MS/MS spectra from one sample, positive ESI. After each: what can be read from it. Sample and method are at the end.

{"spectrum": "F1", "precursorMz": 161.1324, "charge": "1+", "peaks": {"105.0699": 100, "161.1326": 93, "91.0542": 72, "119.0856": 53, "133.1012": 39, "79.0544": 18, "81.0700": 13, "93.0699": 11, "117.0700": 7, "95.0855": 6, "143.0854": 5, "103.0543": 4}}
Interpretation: The ion is C12H17+. Confidence 0.99. Elutes at 12.6 min.
Peak formulas, by exact mass: 79.0544 C6H7+; 81.0700 C6H9+; 91.0542 C7H7+; 93.0699 C7H9+; 95.0855 C7H11+; 103.0543 C8H7+; 105.0699 C8H9+; 117.0700 C9H9+; 119.0856 C9H11+; 133.1012 C10H13+; 161.1326 precursor

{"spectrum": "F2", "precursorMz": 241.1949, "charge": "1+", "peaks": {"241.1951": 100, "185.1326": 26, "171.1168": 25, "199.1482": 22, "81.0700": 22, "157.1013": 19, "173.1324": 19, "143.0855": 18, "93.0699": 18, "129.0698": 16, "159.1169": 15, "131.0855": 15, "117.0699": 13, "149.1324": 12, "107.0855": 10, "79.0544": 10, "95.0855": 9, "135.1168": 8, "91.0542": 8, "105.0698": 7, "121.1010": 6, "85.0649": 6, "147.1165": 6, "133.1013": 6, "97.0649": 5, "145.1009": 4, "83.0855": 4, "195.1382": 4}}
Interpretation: The ion is C18H25+. Confidence 0.99. Elutes at 12.6 min.
Peak formulas, by exact mass: 79.0544 C6H7+; 81.0700 C6H9+; 83.0855 C6H11+; 91.0542 C7H7+; 93.0699 C7H9+; 95.0855 C7H11+; 105.0698 C8H9+; 107.0855 C8H11+; 117.0699 C9H9+; 121.1010 C9H13+; 129.0698 C10H9+; 131.0855 C10H11+; 133.1013 C10H13+; 135.1168 C10H15+; 143.0855 C11H11+; 145.1009 C11H13+; 147.1165 C11H15+; 149.1324 C11H17+; 157.1013 C12H13+; 159.1169 C12H15+; 171.1168 C13H15+; 173.1324 C13H17+; 185.1326 C14H17+; 199.1482 C15H19+; 241.1951 precursor

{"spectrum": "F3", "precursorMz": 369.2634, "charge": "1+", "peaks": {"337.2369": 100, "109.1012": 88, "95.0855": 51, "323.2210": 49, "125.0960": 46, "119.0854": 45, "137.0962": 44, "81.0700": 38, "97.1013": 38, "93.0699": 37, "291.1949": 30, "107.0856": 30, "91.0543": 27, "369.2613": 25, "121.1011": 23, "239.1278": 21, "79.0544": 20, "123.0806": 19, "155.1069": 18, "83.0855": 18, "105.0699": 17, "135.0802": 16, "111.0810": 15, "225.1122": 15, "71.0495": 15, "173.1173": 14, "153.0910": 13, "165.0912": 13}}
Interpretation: The ion is C21H37O5+. Confidence 0.99. Elutes at 12.7 min.
Peak formulas, by exact mass: 71.0495 C4H7O+; 79.0544 C6H7+; 81.0700 C6H9+; 83.0855 C6H11+; 91.0543 C7H7+; 93.0699 C7H9+; 95.0855 C7H11+; 97.1013 C7H13+; 105.0699 C8H9+; 107.0856 C8H11+; 109.1012 C8H13+; 111.0810 C7H11O+; 119.0854 C9H11+; 121.1011 C9H13+; 123.0806 C8H11O+; 125.0960 C8H13O+; 135.0802 C9H11O+; 137.0962 C9H13O+; 153.0910 C9H13O2+; 155.1069 C9H15O2+; 165.0912 C10H13O2+; 173.1173 C9H17O3+; 225.1122 C12H17O4+; 239.1278 C13H19O4+; 291.1949 C18H27O3+; 323.2210 C19H31O4+; 337.2369 C20H33O4+; 369.2613 precursor

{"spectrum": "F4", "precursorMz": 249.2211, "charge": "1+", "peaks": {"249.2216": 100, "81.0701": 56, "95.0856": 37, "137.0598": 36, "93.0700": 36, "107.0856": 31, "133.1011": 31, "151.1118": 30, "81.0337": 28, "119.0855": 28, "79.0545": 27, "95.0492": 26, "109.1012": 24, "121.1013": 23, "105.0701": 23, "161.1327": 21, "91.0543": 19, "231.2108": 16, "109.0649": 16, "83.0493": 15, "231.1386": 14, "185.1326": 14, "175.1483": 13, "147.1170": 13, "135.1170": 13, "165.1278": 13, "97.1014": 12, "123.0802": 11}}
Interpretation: The ion is C17H29O+. Confidence 1.00. Elutes at 12.7 min.
Peak formulas, by exact mass: 79.0545 C6H7+; 81.0337 C5H5O+; 81.0701 C6H9+; 83.0493 C5H7O+; 91.0543 C7H7+; 93.0700 C7H9+; 95.0492 C6H7O+; 95.0856 C7H11+; 97.1014 C7H13+; 105.0701 C8H9+; 107.0856 C8H11+; 109.0649 C7H9O+; 109.1012 C8H13+; 119.0855 C9H11+; 121.1013 C9H13+; 123.0802 C8H11O+; 133.1011 C10H13+; 135.1170 C10H15+; 147.1170 C11H15+; 151.1118 C10H15O+; 161.1327 C12H17+; 165.1278 C11H17O+; 175.1483 C13H19+; 231.2108 C17H27+; 249.2216 precursor

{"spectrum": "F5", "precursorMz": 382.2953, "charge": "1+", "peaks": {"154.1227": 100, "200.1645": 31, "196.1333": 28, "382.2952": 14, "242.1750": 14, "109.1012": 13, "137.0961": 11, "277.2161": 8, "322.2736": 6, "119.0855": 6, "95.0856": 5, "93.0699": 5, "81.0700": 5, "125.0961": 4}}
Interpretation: The ion is C22H40NO4+. Confidence 0.99. Elutes at 12.8 min.
Peak formulas, by exact mass: 81.0700 C6H9+; 93.0699 C7H9+; 95.0856 C7H11+; 109.1012 C8H13+; 119.0855 C9H11+; 125.0961 C8H13O+; 137.0961 C9H13O+; 154.1227 C9H16NO+; 196.1333 C11H18NO2+; 200.1645 C11H22NO2+; 242.1750 C13H24NO3+; 277.2161 C18H29O2+; 322.2736 C20H36NO2+; 382.2952 precursor

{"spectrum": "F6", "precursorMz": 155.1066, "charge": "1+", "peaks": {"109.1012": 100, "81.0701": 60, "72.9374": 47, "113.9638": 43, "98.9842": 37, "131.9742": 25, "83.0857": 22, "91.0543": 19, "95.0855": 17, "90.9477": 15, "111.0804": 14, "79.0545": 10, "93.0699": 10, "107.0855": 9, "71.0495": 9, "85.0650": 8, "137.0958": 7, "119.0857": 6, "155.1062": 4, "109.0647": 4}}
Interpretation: Likely formula C9H14O2 ([M+H]+, ion C9H15O2+). Confidence 0.92. Elutes at 12.8 min.
Peak formulas, by exact mass: 71.0495 C4H7O+; 79.0545 C6H7+; 81.0701 C6H9+; 83.0857 C6H11+; 85.0650 C5H9O+; 91.0543 C7H7+; 93.0699 C7H9+; 95.0855 C7H11+; 107.0855 C8H11+; 109.0647 C7H9O+; 109.1012 C8H13+; 111.0804 C7H11O+; 119.0857 C9H11+; 137.0958 C9H13O+; 155.1062 precursor
Possible structures for C9H14O2 [M+H]+ (probability): 3-ethyl-2-ethylidenepentanedial, CC=C(C=O)C(CC)CC=O (0.06); 5,5-dimethyl-3-methylideneoxepan-2-one, C=C1CC(C)(C)CCOC1=O (0.03); 3-methylidene-4-propan-2-yloxan-2-one, C=C1C(=O)OCCC1C(C)C (0.03); none of these (0.88)

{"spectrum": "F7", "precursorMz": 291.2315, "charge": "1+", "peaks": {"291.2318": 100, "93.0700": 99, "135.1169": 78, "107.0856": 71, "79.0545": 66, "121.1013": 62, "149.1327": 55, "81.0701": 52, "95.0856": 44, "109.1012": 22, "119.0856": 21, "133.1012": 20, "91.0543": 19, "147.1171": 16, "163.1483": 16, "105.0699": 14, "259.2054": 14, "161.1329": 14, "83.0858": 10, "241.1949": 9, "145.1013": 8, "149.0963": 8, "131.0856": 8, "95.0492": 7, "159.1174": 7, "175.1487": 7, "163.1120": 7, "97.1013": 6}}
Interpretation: The ion is C19H31O2+. Confidence 1.00. Elutes at 12.9 min.
Peak formulas, by exact mass: 79.0545 C6H7+; 81.0701 C6H9+; 83.0858 C6H11+; 91.0543 C7H7+; 93.0700 C7H9+; 95.0492 C6H7O+; 95.0856 C7H11+; 97.1013 C7H13+; 105.0699 C8H9+; 107.0856 C8H11+; 109.1012 C8H13+; 119.0856 C9H11+; 121.1013 C9H13+; 131.0856 C10H11+; 133.1012 C10H13+; 135.1169 C10H15+; 145.1013 C11H13+; 147.1171 C11H15+; 149.0963 C10H13O+; 149.1327 C11H17+; 159.1174 C12H15+; 161.1329 C12H17+; 163.1120 C11H15O+; 163.1483 C12H19+; 175.1487 C13H19+; 241.1949 C18H25+; 259.2054 C18H27O+; 291.2318 precursor

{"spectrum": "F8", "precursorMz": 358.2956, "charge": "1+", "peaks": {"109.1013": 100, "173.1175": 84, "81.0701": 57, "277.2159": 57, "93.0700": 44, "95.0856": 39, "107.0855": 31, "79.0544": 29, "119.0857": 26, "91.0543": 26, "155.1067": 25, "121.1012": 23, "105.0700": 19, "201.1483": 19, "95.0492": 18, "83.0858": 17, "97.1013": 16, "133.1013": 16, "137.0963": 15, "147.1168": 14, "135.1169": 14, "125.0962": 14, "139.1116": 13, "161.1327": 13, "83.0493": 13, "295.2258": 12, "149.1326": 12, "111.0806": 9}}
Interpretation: Ion formula probably C20H40NO4+. Confidence 0.72. Elutes at 12.9 min.
Peak formulas, by exact mass: 79.0544 C6H7+; 81.0701 C6H9+; 83.0493 C5H7O+; 83.0858 C6H11+; 91.0543 C7H7+; 93.0700 C7H9+; 95.0492 C6H7O+; 95.0856 C7H11+; 97.1013 C7H13+; 105.0700 C8H9+; 107.0855 C8H11+; 109.1013 C8H13+; 111.0806 C7H11O+; 119.0857 C9H11+; 121.1012 C9H13+; 125.0962 C8H13O+; 133.1013 C10H13+; 135.1169 C10H15+; 137.0963 C9H13O+; 139.1116 C9H15O+; 147.1168 C11H15+; 149.1326 C11H17+; 155.1067 C9H15O2+; 161.1327 C12H17+; 173.1175 C9H17O3+; 201.1483 C11H21O3+; 277.2159 C18H29O2+; 295.2258 C18H31O3+

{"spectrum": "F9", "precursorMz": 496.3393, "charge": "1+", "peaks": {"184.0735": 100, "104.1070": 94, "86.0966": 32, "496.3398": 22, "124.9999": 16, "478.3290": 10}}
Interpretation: Level 3: LPC 16:0 | C24H50NO7P | [M+H]+. Elutes at 12.9 min.
Peak formulas, by exact mass: 86.0966 C5H12N+; 104.1070 C5H14NO+; 124.9999 C2H6O4P+; 184.0735 C5H15NO4P+; 478.3290 C24H49NO6P+; 496.3398 precursor

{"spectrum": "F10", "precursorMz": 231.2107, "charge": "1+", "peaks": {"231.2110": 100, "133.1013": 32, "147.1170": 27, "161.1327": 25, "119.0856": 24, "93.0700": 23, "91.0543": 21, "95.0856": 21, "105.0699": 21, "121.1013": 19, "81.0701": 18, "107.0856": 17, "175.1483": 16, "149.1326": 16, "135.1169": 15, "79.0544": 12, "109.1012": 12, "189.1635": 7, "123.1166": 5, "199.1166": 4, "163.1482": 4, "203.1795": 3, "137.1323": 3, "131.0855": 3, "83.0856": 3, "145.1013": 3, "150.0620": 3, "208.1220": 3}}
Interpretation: The ion is C17H27+. Confidence 1.00. Elutes at 13.0 min.
Peak formulas, by exact mass: 79.0544 C6H7+; 81.0701 C6H9+; 83.0856 C6H11+; 91.0543 C7H7+; 93.0700 C7H9+; 95.0856 C7H11+; 105.0699 C8H9+; 107.0856 C8H11+; 109.1012 C8H13+; 119.0856 C9H11+; 121.1013 C9H13+; 123.1166 C9H15+; 131.0855 C10H11+; 133.1013 C10H13+; 135.1169 C10H15+; 137.1323 C10H17+; 145.1013 C11H13+; 147.1170 C11H15+; 149.1326 C11H17+; 161.1327 C12H17+; 163.1482 C12H19+; 175.1483 C13H19+; 189.1635 C14H21+; 203.1795 C15H23+; 231.2110 precursor

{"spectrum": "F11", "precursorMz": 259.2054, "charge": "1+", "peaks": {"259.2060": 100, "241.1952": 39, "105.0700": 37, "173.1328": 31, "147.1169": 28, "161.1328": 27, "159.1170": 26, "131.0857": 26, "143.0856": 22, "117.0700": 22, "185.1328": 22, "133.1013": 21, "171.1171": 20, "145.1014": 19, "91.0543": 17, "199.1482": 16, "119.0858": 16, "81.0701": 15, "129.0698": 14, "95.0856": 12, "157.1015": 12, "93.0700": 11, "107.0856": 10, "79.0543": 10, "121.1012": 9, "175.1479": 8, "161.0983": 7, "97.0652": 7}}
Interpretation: The ion is C18H27O+. Class: Fatty Acyls. Confidence 1.00. Elutes at 13.0 min.
Peak formulas, by exact mass: 79.0543 C6H7+; 81.0701 C6H9+; 91.0543 C7H7+; 93.0700 C7H9+; 95.0856 C7H11+; 97.0652 C6H9O+; 105.0700 C8H9+; 107.0856 C8H11+; 117.0700 C9H9+; 119.0858 C9H11+; 121.1012 C9H13+; 129.0698 C10H9+; 131.0857 C10H11+; 133.1013 C10H13+; 143.0856 C11H11+; 145.1014 C11H13+; 147.1169 C11H15+; 157.1015 C12H13+; 159.1170 C12H15+; 161.1328 C12H17+; 171.1171 C13H15+; 173.1328 C13H17+; 175.1479 C13H19+; 185.1328 C14H17+; 199.1482 C15H19+; 241.1952 C18H25+; 259.2060 precursor

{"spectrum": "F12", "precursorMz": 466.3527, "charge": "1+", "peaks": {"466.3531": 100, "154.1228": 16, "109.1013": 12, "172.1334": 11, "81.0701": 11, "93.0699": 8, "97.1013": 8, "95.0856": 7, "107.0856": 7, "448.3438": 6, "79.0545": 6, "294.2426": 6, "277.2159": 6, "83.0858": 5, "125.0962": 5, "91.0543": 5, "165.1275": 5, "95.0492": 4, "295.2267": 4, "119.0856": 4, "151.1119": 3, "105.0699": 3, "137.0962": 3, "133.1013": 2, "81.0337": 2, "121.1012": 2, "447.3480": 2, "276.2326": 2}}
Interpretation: Ion formula probably C27H48NO5+. Confidence 0.50. Elutes at 13.0 min.
Peak formulas, by exact mass: 79.0545 C6H7+; 81.0337 C5H5O+; 81.0701 C6H9+; 83.0858 C6H11+; 91.0543 C7H7+; 93.0699 C7H9+; 95.0492 C6H7O+; 95.0856 C7H11+; 97.1013 C7H13+; 105.0699 C8H9+; 107.0856 C8H11+; 109.1013 C8H13+; 119.0856 C9H11+; 121.1012 C9H13+; 125.0962 C8H13O+; 133.1013 C10H13+; 137.0962 C9H13O+; 151.1119 C10H15O+; 154.1228 C9H16NO+; 165.1275 C11H17O+; 172.1334 C9H18NO2+; 276.2326 C18H30NO+; 277.2159 C18H29O2+; 294.2426 C18H32NO2+; 295.2267 C18H31O3+; 448.3438 C27H46NO4+; 466.3531 precursor

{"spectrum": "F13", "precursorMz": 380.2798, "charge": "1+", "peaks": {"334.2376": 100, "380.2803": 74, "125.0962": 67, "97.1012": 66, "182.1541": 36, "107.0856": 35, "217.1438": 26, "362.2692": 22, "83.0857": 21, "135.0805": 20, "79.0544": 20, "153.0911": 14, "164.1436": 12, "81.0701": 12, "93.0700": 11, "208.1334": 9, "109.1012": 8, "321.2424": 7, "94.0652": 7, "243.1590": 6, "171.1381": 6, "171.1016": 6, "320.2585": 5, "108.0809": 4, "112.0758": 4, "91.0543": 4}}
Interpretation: Likely formula C22H37NO4 ([M+H]+, ion C22H38NO4+). Class: Fatty Acyls. Confidence 0.95. Elutes at 13.0 min.
Peak formulas, by exact mass: 79.0544 C6H7+; 81.0701 C6H9+; 83.0857 C6H11+; 91.0543 C7H7+; 93.0700 C7H9+; 94.0652 C6H8N+; 97.1012 C7H13+; 107.0856 C8H11+; 108.0809 C7H10N+; 109.1012 C8H13+; 112.0758 C6H10NO+; 125.0962 C8H13O+; 135.0805 C9H11O+; 153.0911 C9H13O2+; 164.1436 C11H18N+; 171.1016 C9H15O3+; 171.1381 C10H19O2+; 182.1541 C11H20NO+; 208.1334 C12H18NO2+; 217.1438 C11H21O4+; 243.1590 C13H23O4+; 320.2585 C20H34NO2+; 321.2424 C20H33O3+; 334.2376 C20H32NO3+; 362.2692 C22H36NO3+; 380.2803 precursor

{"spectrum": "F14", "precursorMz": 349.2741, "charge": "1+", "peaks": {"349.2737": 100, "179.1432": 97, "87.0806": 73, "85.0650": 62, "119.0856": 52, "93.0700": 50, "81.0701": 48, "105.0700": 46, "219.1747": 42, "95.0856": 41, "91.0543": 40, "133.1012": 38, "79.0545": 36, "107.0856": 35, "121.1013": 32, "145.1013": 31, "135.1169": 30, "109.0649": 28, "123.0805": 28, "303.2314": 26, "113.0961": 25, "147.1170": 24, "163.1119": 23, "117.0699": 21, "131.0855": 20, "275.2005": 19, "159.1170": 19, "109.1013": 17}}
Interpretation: The ion is C22H37O3+. Confidence 0.99. Elutes at 13.0 min.
Peak formulas, by exact mass: 79.0545 C6H7+; 81.0701 C6H9+; 85.0650 C5H9O+; 87.0806 C5H11O+; 91.0543 C7H7+; 93.0700 C7H9+; 95.0856 C7H11+; 105.0700 C8H9+; 107.0856 C8H11+; 109.0649 C7H9O+; 109.1013 C8H13+; 113.0961 C7H13O+; 117.0699 C9H9+; 119.0856 C9H11+; 121.1013 C9H13+; 123.0805 C8H11O+; 131.0855 C10H11+; 133.1012 C10H13+; 135.1169 C10H15+; 145.1013 C11H13+; 147.1170 C11H15+; 159.1170 C12H15+; 163.1119 C11H15O+; 179.1432 C12H19O+; 219.1747 C15H23O+; 275.2005 C18H27O2+; 303.2314 C20H31O2+; 349.2737 precursor

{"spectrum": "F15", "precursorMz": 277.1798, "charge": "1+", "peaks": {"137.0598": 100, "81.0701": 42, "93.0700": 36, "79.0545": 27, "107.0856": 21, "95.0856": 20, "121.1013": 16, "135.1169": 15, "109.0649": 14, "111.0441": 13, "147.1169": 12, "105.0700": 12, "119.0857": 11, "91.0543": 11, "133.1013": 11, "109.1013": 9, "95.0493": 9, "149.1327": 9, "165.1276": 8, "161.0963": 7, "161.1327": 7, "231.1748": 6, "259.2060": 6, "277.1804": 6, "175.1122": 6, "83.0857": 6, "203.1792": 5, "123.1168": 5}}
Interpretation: The ion is C17H25O3+. Confidence 1.00. Elutes at 13.0 min.
Peak formulas, by exact mass: 79.0545 C6H7+; 81.0701 C6H9+; 83.0857 C6H11+; 91.0543 C7H7+; 93.0700 C7H9+; 95.0493 C6H7O+; 95.0856 C7H11+; 105.0700 C8H9+; 107.0856 C8H11+; 109.0649 C7H9O+; 109.1013 C8H13+; 111.0441 C6H7O2+; 119.0857 C9H11+; 121.1013 C9H13+; 123.1168 C9H15+; 133.1013 C10H13+; 135.1169 C10H15+; 137.0598 C8H9O2+; 147.1169 C11H15+; 149.1327 C11H17+; 161.0963 C11H13O+; 161.1327 C12H17+; 165.1276 C11H17O+; 175.1122 C12H15O+; 203.1792 C15H23+; 231.1748 C16H23O+; 277.1804 precursor

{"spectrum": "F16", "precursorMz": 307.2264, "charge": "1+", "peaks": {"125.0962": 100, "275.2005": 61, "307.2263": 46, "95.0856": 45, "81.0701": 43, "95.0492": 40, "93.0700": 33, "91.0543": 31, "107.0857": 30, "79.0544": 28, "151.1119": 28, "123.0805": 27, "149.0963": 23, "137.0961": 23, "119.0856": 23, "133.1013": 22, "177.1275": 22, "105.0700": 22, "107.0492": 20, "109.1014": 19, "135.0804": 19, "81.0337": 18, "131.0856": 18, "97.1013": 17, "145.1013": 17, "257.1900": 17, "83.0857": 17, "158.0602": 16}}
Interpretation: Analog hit: FA 18:3;O2 | [M+H-H2O]+ | delta +14.0157 | +CH2. 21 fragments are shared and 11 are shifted. Ion formula C19H31O3+. Treat the relationship as a lead only. Elutes at 13.0 min.
Peak formulas, by exact mass: 79.0544 C6H7+; 81.0337 C5H5O+; 81.0701 C6H9+; 83.0857 C6H11+; 91.0543 C7H7+; 93.0700 C7H9+; 95.0492 C6H7O+; 95.0856 C7H11+; 97.1013 C7H13+; 105.0700 C8H9+; 107.0492 C7H7O+; 107.0857 C8H11+; 109.1014 C8H13+; 119.0856 C9H11+; 123.0805 C8H11O+; 125.0962 C8H13O+; 131.0856 C10H11+; 133.1013 C10H13+; 135.0804 C9H11O+; 137.0961 C9H13O+; 145.1013 C11H13+; 149.0963 C10H13O+; 151.1119 C10H15O+; 177.1275 C12H17O+; 275.2005 C18H27O2+; 307.2263 precursor

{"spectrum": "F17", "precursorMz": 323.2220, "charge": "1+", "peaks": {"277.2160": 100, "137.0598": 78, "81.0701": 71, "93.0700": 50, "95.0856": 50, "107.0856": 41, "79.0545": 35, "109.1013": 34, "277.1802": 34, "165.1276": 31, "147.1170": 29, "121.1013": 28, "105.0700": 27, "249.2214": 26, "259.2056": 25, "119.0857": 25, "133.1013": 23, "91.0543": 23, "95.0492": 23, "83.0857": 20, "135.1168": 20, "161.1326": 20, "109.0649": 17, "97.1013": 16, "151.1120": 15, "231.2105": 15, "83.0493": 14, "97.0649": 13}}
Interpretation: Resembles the [M+H]+ spectrum of FA 18:3;O (m/z 295.2268); the precursor differs by +CO. 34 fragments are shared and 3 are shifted. So [M+H]+ of C19H30O4. The formula is firmer than the structure. Elutes at 13.0 min.
Peak formulas, by exact mass: 79.0545 C6H7+; 81.0701 C6H9+; 83.0493 C5H7O+; 83.0857 C6H11+; 91.0543 C7H7+; 93.0700 C7H9+; 95.0492 C6H7O+; 95.0856 C7H11+; 97.0649 C6H9O+; 97.1013 C7H13+; 105.0700 C8H9+; 107.0856 C8H11+; 109.0649 C7H9O+; 109.1013 C8H13+; 119.0857 C9H11+; 121.1013 C9H13+; 133.1013 C10H13+; 135.1168 C10H15+; 137.0598 C8H9O2+; 147.1170 C11H15+; 151.1120 C10H15O+; 161.1326 C12H17+; 165.1276 C11H17O+; 249.2214 C17H29O+; 259.2056 C18H27O+; 277.2160 C18H29O2+

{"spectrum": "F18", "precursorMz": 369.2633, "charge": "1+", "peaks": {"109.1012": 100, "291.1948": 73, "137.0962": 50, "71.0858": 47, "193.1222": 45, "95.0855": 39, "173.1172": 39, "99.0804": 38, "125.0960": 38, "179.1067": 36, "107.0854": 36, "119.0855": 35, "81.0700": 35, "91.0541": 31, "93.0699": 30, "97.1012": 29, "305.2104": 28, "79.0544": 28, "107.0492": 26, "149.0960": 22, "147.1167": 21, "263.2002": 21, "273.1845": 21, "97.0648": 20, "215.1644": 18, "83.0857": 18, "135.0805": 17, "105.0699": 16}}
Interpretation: The ion is C21H37O5+. Confidence 0.99. Elutes at 13.1 min.
Peak formulas, by exact mass: 71.0858 C5H11+; 79.0544 C6H7+; 81.0700 C6H9+; 83.0857 C6H11+; 91.0541 C7H7+; 93.0699 C7H9+; 95.0855 C7H11+; 97.0648 C6H9O+; 97.1012 C7H13+; 99.0804 C6H11O+; 105.0699 C8H9+; 107.0492 C7H7O+; 107.0854 C8H11+; 109.1012 C8H13+; 119.0855 C9H11+; 125.0960 C8H13O+; 135.0805 C9H11O+; 137.0962 C9H13O+; 147.1167 C11H15+; 149.0960 C10H13O+; 173.1172 C9H17O3+; 179.1067 C11H15O2+; 193.1222 C12H17O2+; 215.1644 C12H23O3+; 263.2002 C17H27O2+; 273.1845 C18H25O2+; 291.1948 C18H27O3+; 305.2104 C19H29O3+

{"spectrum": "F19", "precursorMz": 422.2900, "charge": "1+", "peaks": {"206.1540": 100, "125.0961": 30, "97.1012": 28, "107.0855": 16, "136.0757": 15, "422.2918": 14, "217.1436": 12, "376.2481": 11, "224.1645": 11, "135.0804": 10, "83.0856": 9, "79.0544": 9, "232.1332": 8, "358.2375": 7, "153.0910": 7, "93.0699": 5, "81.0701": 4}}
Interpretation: The ion is C24H40NO5+. Confidence 0.92. Elutes at 13.1 min.
Peak formulas, by exact mass: 79.0544 C6H7+; 81.0701 C6H9+; 83.0856 C6H11+; 93.0699 C7H9+; 97.1012 C7H13+; 107.0855 C8H11+; 125.0961 C8H13O+; 135.0804 C9H11O+; 136.0757 C8H10NO+; 153.0910 C9H13O2+; 206.1540 C13H20NO+; 217.1436 C11H21O4+; 224.1645 C13H22NO2+; 232.1332 C14H18NO2+; 358.2375 C22H32NO3+; 376.2481 C22H34NO4+; 422.2918 precursor

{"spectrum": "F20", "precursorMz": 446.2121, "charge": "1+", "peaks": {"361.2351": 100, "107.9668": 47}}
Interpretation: No confident match or formula. Elutes at 13.1 min.

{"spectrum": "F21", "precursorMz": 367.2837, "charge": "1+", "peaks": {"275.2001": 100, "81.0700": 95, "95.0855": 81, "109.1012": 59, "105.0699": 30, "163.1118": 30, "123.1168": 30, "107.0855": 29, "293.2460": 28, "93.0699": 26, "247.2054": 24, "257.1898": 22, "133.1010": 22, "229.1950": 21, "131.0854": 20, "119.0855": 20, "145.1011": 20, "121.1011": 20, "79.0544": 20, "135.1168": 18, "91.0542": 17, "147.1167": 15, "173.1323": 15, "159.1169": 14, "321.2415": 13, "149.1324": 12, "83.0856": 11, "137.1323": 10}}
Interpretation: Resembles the [M+H-H2O]+ spectrum of FA 18:2;O3 (m/z 311.2217); the precursor differs by +C4H8. (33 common, 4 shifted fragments) That gives C22H39O4+. Reads as C4H8 more (longer chain). Treat the relationship as a lead only. Elutes at 13.1 min.
Peak formulas, by exact mass: 79.0544 C6H7+; 81.0700 C6H9+; 83.0856 C6H11+; 91.0542 C7H7+; 93.0699 C7H9+; 95.0855 C7H11+; 105.0699 C8H9+; 107.0855 C8H11+; 109.1012 C8H13+; 119.0855 C9H11+; 121.1011 C9H13+; 123.1168 C9H15+; 131.0854 C10H11+; 133.1010 C10H13+; 135.1168 C10H15+; 137.1323 C10H17+; 145.1011 C11H13+; 147.1167 C11H15+; 149.1324 C11H17+; 159.1169 C12H15+; 163.1118 C11H15O+; 173.1323 C13H17+

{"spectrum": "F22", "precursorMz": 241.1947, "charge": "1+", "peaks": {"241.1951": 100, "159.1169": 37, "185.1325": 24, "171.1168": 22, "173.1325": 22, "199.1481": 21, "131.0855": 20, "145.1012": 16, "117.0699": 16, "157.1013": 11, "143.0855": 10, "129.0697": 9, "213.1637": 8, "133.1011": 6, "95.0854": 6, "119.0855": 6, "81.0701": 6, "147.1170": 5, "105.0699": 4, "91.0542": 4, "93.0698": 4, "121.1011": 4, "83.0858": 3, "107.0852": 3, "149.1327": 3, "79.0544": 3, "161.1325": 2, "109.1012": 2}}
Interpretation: The ion is C18H25+. Confidence 1.00. Elutes at 13.2 min.
Peak formulas, by exact mass: 79.0544 C6H7+; 81.0701 C6H9+; 83.0858 C6H11+; 91.0542 C7H7+; 93.0698 C7H9+; 95.0854 C7H11+; 105.0699 C8H9+; 107.0852 C8H11+; 109.1012 C8H13+; 117.0699 C9H9+; 119.0855 C9H11+; 121.1011 C9H13+; 129.0697 C10H9+; 131.0855 C10H11+; 133.1011 C10H13+; 143.0855 C11H11+; 145.1012 C11H13+; 147.1170 C11H15+; 149.1327 C11H17+; 157.1013 C12H13+; 159.1169 C12H15+; 161.1325 C12H17+; 171.1168 C13H15+; 173.1325 C13H17+; 185.1325 C14H17+; 199.1481 C15H19+; 213.1637 C16H21+; 241.1951 precursor

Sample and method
Organism or sample type: Solanum lycopersicum
MS platform: Q Exactive
Run details: time: 24h; method: Scherzo column, positive ESI, Q Exactive; extract: methanol-water (1:1); material: Seedling
Dataset: Tomato Endophyte Positive Mode
Accession: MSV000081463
